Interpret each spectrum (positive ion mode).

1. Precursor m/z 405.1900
strong (>30%): 167.0702 [C9H11O3+]
medium (5-30%): 70.0653 86.0964 107.0495 [C7H7O+] 131.0490 [C9H7O+] 161.0594 [C10H9O2+] 163.0752 [C10H11O2+] 181.0854 [C10H13O3+] 193.0856 [C11H13O3+]
weak (<5%): 133.0645 [C9H9O+] 151.0753 [C9H11O2+] 168.0738 179.0705 [C10H11O3+]
Best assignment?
The ion is C22H29O7+. Estimated probability 1.00. RT = 3.3 min

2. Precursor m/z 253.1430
strong (>30%): 81.0700 [C6H9+] 93.0699 [C7H9+] 95.0856 [C7H11+] 109.0648 [C7H9O+] 121.0647 [C8H9O+] 139.0755 [C8H11O2+] 147.1169 [C11H15+] 189.1281 [C13H17O+] 193.1221 [C12H17O2+] 199.1117 [C14H15O+] 217.1223 [C14H17O2+] 235.1334 [C14H19O3+] 253.1413 [C14H21O4+ precursor]
medium (5-30%): 67.0545 [C5H7+] 69.0701 [C5H9+] 79.0543 [C6H7+] 85.0647 [C5H9O+] 95.0490 [C6H7O+] 97.0647 [C6H9O+] 105.0696 [C8H9+] 107.0855 [C8H11+] 109.1012 [C8H13+] 110.0710 111.0804 [C7H11O+] 119.0854 [C9H11+] 121.1012 [C9H13+] 127.0751 [C7H11O2+] 133.1012 [C10H13+] 135.1167 [C10H15+] 145.1012 [C11H13+] 157.1009 [C12H13+] 161.1324 [C12H17+] 171.1167 [C13H15+] 175.1114 [C12H15O+] 207.1380 [C13H19O2+] 208.0967
Best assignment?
The ion is C14H21O4+. Estimated probability 1.00. RT = 3.2 min

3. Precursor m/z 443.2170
strong (>30%): 72.0810 [C4H10N+] 425.2068 [C24H29N2O5+] 443.2176 [C24H31N2O6+ precursor]
medium (5-30%): 70.0654 [C4H8N+] 86.0964 [C5H12N+] 120.0806 [C8H10N+] 136.0757 [C8H10NO+] 163.0753 [C10H11O2+] 165.0546 [C9H9O3+] 177.0542 [C10H9O3+] 193.0495 [C10H9O4+] 234.1488 [C14H20NO2+] 312.1220 [C18H18NO4+] 313.1060 [C18H17O5+] 354.1335 [C20H20NO5+] 355.1164 [C20H19O6+] 426.1917 [C24H28NO6+]
weak (<5%): 98.0601 [C5H8NO+]
Annotation?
The ion is C24H31N2O6+. Estimated probability 0.95. RT = 3.2 min

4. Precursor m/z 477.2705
strong (>30%): 116.0705 [C5H10NO2+] 120.0807 [C8H10N+] 187.1440 [C9H19N2O2+] 215.1391 [C10H19N2O3+] 263.1388 [C14H19N2O3+]
medium (5-30%): 70.0654 [C4H8N+] 86.0964 [C5H12N+] 101.0709 [C4H9N2O+] 362.2074 [C19H28N3O4+]
weak (<5%): 142.1226 [C8H16NO+] 188.1475
Annotation?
Ion C24H37N4O6+, likely [M+H]+ of C24H36N4O6; structure open. Likely class: Polypeptides. Estimated probability 1.00. RT = 3.1 min.
Ranked candidates for C24H36N4O6 [M+H]+: CCC(C)C(NC(=O)C(N)C(C)O)C(=O)NC(Cc1ccccc1)C(=O)N1CCCC1C(=O)O (in silico): 0.19 | CC(C)CC(NC(=O)C(N)C(C)O)C(=O)NC(Cc1ccccc1)C(=O)N1CCCC1C(=O)O (in silico): 0.03 | other: 0.78

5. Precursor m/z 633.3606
strong (>30%): 70.0654 [C4H8N+] 169.1335 [C9H17N2O+] 197.1283 [C10H17N2O2+]
medium (5-30%): 72.0810 [C4H10N+] 136.0756 [C8H10NO+] 173.0920 [C7H13N2O3+] 193.0970 [C10H13N2O2+] 217.1547 [C10H21N2O3+] 296.1960 [C15H26N3O3+] 318.1445 [C16H20N3O4+] 389.2177 413.2760 [C20H37N4O5+] 417.2132 [C21H29N4O5+]
weak (<5%): 120.0806 [C8H10N+] 171.1490 [C9H19N2O+] 221.0920 [C11H13N2O3+] 488.2869 [C25H38N5O5+]
Annotation?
Ion C31H49N6O8+, likely [M+H]+ of C31H48N6O8; structure open. Likely class: Polypeptides. Estimated probability 0.95. RT = 3.1 min.
Ranked candidates for C31H48N6O8 [M+H]+: CC(C)C(NC(=O)C(NC(=O)C(NC(=O)C1CCCN1C(=O)C(Cc1ccc(O)cc1)NC(=O)CN)C(C)C)C(C)C)C(=O)O (in silico): 0.22 | other: 0.78

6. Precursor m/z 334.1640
strong (>30%): 107.0490 [C7H7O+] 133.0647 [C9H9O+] 281.1167 [C18H17O3+]
medium (5-30%): 81.0700 [C6H9+] 93.0696 [C7H9+] 95.0854 [C7H11+] 105.0694 [C8H9+] 109.1012 [C8H13+] 119.0854 [C9H11+] 145.0647 [C10H9O+] 153.0909 [C9H13O2+] 161.0597 [C10H9O2+] 162.0549 [C9H8NO2+] 187.0751 [C12H11O2+] 205.0859 [C12H13O3+] 239.1064 [C16H15O2+] 263.1062 [C18H15O2+] 271.1692 282.1204
weak (<5%): 137.0960 [C9H13O+] 289.1794
Which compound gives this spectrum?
Ion C18H24NO5+, likely [M+NH4]+ of C18H20O5; structure open. Estimated probability 0.95. RT = 3.3 min

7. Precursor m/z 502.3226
strong (>30%): 86.0965 [C5H12N+]
medium (5-30%): 70.0654 [C4H8N+] 84.0809 [C5H10N+] 159.0911 [C10H11N2+] 173.1286 [C8H17N2O2+] 183.1128 [C9H15N2O2+] 189.1230 [C8H17N2O3+] 199.1803 [C11H23N2O+] 201.1233 [C9H17N2O3+] 290.1857 296.1957 [C15H26N3O3+] 314.2069 [C15H28N3O4+]
What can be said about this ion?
Ion C23H44N5O7+, likely [M+H]+ of C23H43N5O7; structure open. Likely class: Polypeptides. Estimated probability 0.98. RT = 3.3 min

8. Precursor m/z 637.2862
strong (>30%): 140.0704 [C7H10NO2+] 164.0705 [C9H10NO2+] 166.0862 [C9H12NO2+] 311.1385 [C18H19N2O3+] 312.1448 313.1539 [C18H21N2O3+] 337.1180 [C19H17N2O4+] 452.2175 [C25H30N3O5+]
medium (5-30%): 70.0653 [C4H8N+] 86.0965 [C5H12N+] 120.0806 [C8H10N+] 122.0601 [C7H8NO+] 124.0759 [C7H10NO+] 136.0758 [C8H10NO+] 148.0756 [C9H10NO+] 174.0551 [C10H8NO2+] 218.0813 [C12H12NO3+] 261.1244 [C14H17N2O3+] 271.1436 [C16H19N2O2+] 279.1119 [C17H15N2O2+] 287.1384 [C16H19N2O3+] 289.1552 [C16H21N2O3+] 297.1224 [C17H17N2O3+] 307.1640 [C16H23N2O4+] 309.1223 [C18H17N2O3+] 310.1298 313.1174 [C17H17N2O4+] 338.1260 [C19H18N2O4+•] 339.1341 [C19H19N2O4+] 385.1388 [C20H21N2O6+] 453.2206 478.1962 [C26H28N3O6+] 619.2776 [C33H39N4O8+]
weak (<5%): 110.0600 [C6H8NO+] 176.0708 [C10H10NO2+] 305.1492 [C16H21N2O4+]
Best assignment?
Ion C33H41N4O9+, likely [M+H]+ of C33H40N4O9; structure open. Likely class: Tetrapyrroles and derivatives. Estimated probability 0.91. RT = 3.2 min.
Ranked candidates for C33H40N4O9 [M+H]+: CC1=C(CCC(=O)O)C(=Cc2[nH]c(CC3NC(=O)C(C(O)CO)=C3C)c(C)c2CCC(=O)O)N=C1C=C1NC(=O)C(C)=C1CCO (in silico): 0.06 | Cc1c(C=O)[nH]c(Cc2[nH]c3c(c2C)C(=O)C(C(=O)O)C3c2[nH]c(CC3NC(=O)C(CO)C3C)c(C)c2CCC(=O)O)c1CCO (in silico): 0.05 | other: 0.89

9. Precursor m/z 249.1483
strong (>30%): 177.0910 [C11H13O2+] 249.1483 [C15H21O3+ precursor]
medium (5-30%): 131.0855 [C10H11+] 159.0804 [C11H11O+] 231.1379 [C15H19O2+]
weak (<5%): 67.0546 [C5H7+] 79.0544 [C6H7+] 81.0700 [C6H9+] 91.0542 [C7H7+] 93.0699 [C7H9+] 105.0697 [C8H9+] 107.0855 [C8H11+] 109.1011 [C8H13+] 117.0697 [C9H9+] 119.0854 [C9H11+] 133.1012 [C10H13+] 145.1009 [C11H13+] 178.0943 185.1322 [C14H17+]
What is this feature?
Ion C15H21O3+, likely [M+H]+ of C15H20O3; structure open. Estimated probability 0.86. RT = 3.1 min

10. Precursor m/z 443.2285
strong (>30%): 72.0810 [C4H10N+] 114.1026 [C5H12N3+] 131.1291 [C5H15N4+] 443.2281 [C23H31N4O5+ precursor]
medium (5-30%): 60.0560 70.0654 [C4H8N+] 86.0964 [C5H12N+] 97.0759 [C5H9N2+] 107.0491 [C7H7O+] 177.0547 [C10H9O3+] 225.0911 [C15H13O2+] 260.1268 267.1016 [C17H15O3+] 285.1114 [C17H17O4+] 319.1766 [C16H23N4O3+] 384.1800 [C22H26NO5+] 425.2152
weak (<5%): 295.0959 [C18H15O4+]
Identity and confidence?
Ion C23H31N4O5+, likely [M+H]+ of C23H30N4O5; structure open. Estimated probability 0.99. RT = 3.1 min

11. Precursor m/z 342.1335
strong (>30%): 107.0491 [C7H7O+] 219.0652 [C12H11O4+] 325.1065 [C19H17O5+] 342.1335 [C19H20NO5+ precursor]
medium (5-30%): 70.0654 [C4H8N+] 123.0441 [C7H7O2+] 205.0493 [C11H9O4+] 324.1230 [C19H18NO4+] 326.1102
weak (<5%): 203.0700 [C12H11O3+]
Best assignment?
The ion is C19H20NO5+. Estimated probability 0.93. RT = 3.2 min

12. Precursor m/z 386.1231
strong (>30%): 114.0550 [C5H8NO2+] 220.0603 [C11H10NO4+] 266.0658 [C12H12NO6+] 386.1234 [C20H20NO7+ precursor]
medium (5-30%): 70.0654 [C4H8N+] 86.0965 [C5H12N+] 120.0806 [C8H10N+] 147.0441 [C9H7O2+] 177.0179 [C9H5O4+] 179.0342 [C9H7O4+] 180.1014 [C10H14NO2+] 193.0493 [C10H9O4+] 203.0340 [C11H7O4+] 204.0656 [C11H10NO3+] 205.0494 [C11H9O4+] 221.0443 [C11H9O5+] 222.0766 [C11H12NO4+] 223.0600 [C11H11O5+] 231.0281 [C12H7O5+] 249.0391 [C12H9O6+] 267.0686 323.0911 [C19H15O5+] 340.1193 [C19H18NO5+] 369.0964 [C20H17O7+]
Identity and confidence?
The ion is C20H20NO7+. Likely class: Flavonoids. Estimated probability 0.99. RT = 3.2 min

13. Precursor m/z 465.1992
strong (>30%): 465.1988 [C24H30N2NaO6+ precursor]
medium (5-30%): 70.0653 [C4H8N+] 72.0809 [C4H10N+] 84.0809 [C5H10N+] 86.0965 [C5H12N+] 104.0528 110.0712 120.0808 [C8H10N+] 133.0313 150.0584 156.0768 251.1371 [C11H20N2NaO3+] 359.1280 [C23H19O4+]
weak (<5%): 54.0497 60.0449 [C2H6NO+] 67.0542 [C5H7+] 69.0701 [C5H9+] 81.0698 [C6H9+] 93.0700 [C7H9+] 95.0600 [C5H7N2+] 95.0849 [C7H11+] 102.0550 [C4H8NO2+] 107.0858 [C8H11+] 121.1011 [C9H13+] 130.0865 [C6H12NO2+] 136.0755 [C8H10NO+] 149.0961 [C10H13O+] 159.0913 [C10H11N2+] 201.1213 [C7H18N2NaO3+] 215.1392 [C10H19N2O3+] 275.1274 [C16H19O4+] 305.6866 351.2074 [C22H27N2O2+] 352.2220 360.1311 402.2748
What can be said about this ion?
The ion is C24H30N2NaO6+. Another ion of the same compound would help confirm this. Estimated probability 0.93. RT = 3.2 min

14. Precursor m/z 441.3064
strong (>30%): 70.0654 [C4H8N+] 72.0810 [C4H10N+] 86.0965 [C5H12N+] 169.1335 [C9H17N2O+] 183.1491 [C10H19N2O+] 197.1283 [C10H17N2O2+] 211.1440 [C11H19N2O2+] 328.2224 [C16H30N3O4+]
medium (5-30%): 120.0806 231.1700 [C11H23N2O3+] 310.2119 [C16H28N3O3+] 441.3065 [C22H41N4O5+ precursor]
weak (<5%): 98.0599 [C5H8NO+] 126.0550 [C6H8NO2+] 136.0758
Identity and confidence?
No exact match. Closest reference: diprotin A, CCC(C)C(N)C(=O)N1CCCC1C(=O)NC(C(=O)O)C(C)CC ([M+H]+ 342.2387), shifted by +99.0684 (+C5H9NO). That gives C22H40N4O5 ([M+H]+). The link is tentative. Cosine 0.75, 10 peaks. RT = 3.2 min

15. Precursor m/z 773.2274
strong (>30%): 167.0702 [C9H11O3+] 209.0809 [C11H13O4+]
medium (5-30%): 136.0759 175.0389 [C10H7O3+] 177.0550 [C10H9O3+] 207.0651 [C11H11O4+] 208.0685 307.0602 [C18H11O5+] 325.0700 [C18H13O6+] 337.0699 [C19H13O6+] 379.0799 [C21H15O7+] 391.0797 [C22H15O7+]
weak (<5%): 70.0654 295.0598 [C17H11O5+]
What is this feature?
The ion is C37H41O18+. Likely class: Flavonoids. Estimated probability 1.00. RT = 3.2 min

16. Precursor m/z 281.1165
strong (>30%): 107.0490 [C7H7O+] 187.0751 [C12H11O2+] 263.1061 [C18H15O2+] 281.1166 [C18H17O3+ precursor]
medium (5-30%): 133.0646 [C9H9O+] 145.0646 [C10H9O+] 161.0595 [C10H9O2+] 239.1063 [C16H15O2+]
weak (<5%): 159.0803 [C11H11O+] 235.1112 [C17H15O+]
What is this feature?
The ion is C18H17O3+. Estimated probability 1.00. RT = 3.3 min

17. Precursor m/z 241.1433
strong (>30%): 69.0338 [C4H5O+] 69.0702 [C5H9+] 83.0492 [C5H7O+] 93.0699 [C7H9+] 111.0804 [C7H11O+] 129.0545 [C6H9O3+] 129.0909 [C7H13O2+] 157.0859 [C8H13O3+] 177.1273 [C12H17O+] 195.1378 [C12H19O2+] 241.1431 [C13H21O4+ precursor]
medium (5-30%): 55.0547 [C4H7+] 81.0699 [C6H9+] 83.0856 [C6H11+] 85.0649 [C5H9O+] 87.0440 [C4H7O2+] 95.0855 [C7H11+] 97.0647 [C6H9O+] 99.0804 [C6H11O+] 101.0597 [C5H9O2+] 107.0854 [C8H11+] 109.1012 [C8H13+] 115.0389 [C5H7O3+] 115.0753 [C6H11O2+] 119.0850 [C9H11+] 121.0646 [C8H9O+] 121.1011 [C9H13+] 133.1011 [C10H13+] 135.1167 [C10H15+] 139.0752 [C8H11O2+] 143.0702 [C7H11O3+] 149.1322 [C11H17+] 151.1113 [C10H15O+] 159.1167 [C12H15+] 205.1225 [C13H17O2+] 223.1321 [C13H19O3+]
Annotation?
Ion C13H21O4+, likely [M+H]+ of C13H20O4; structure open. Estimated probability 0.90. RT = 3.1 min

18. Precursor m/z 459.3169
strong (>30%): 86.0965 [C5H12N+] 136.0392 [C7H6NO2+] 233.1491 [C10H21N2O4+] 248.0650
medium (5-30%): 70.0653 [C4H8N+] 72.0809 [C4H10N+] 74.0603 [C3H8NO+] 84.0807 [C5H10N+] 120.0806 [C8H10N+] 130.0862 [C6H12NO2+] 132.1015 [C6H14NO2+] 136.0758 [C8H10NO+] 137.0426 162.1119 [C7H16NO3+] 166.0862 [C9H12NO2+] 187.1436 [C9H19N2O2+] 199.1799 [C11H23N2O+] 215.1389 [C10H19N2O3+] 227.1761 [C12H23N2O2+] 232.0693 [C8H12N2O6+•] 328.2238 [C16H30N3O4+]
weak (<5%): 110.0716 [C5H8N3+] 249.0707
Identity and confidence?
Ion C22H43N4O6+, likely [M+H]+ of C22H42N4O6; structure open. Estimated probability 0.96. RT = 3.3 min

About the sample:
Sample origin: Homo sapiens
MS platform: Q Exactive
Study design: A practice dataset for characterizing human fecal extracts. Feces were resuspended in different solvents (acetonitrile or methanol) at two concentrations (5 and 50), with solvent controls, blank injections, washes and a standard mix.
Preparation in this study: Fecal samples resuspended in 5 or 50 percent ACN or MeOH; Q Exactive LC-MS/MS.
Sample: material: feces; extract: 50% methanol
Title: Fecal characterization test dataset
Repository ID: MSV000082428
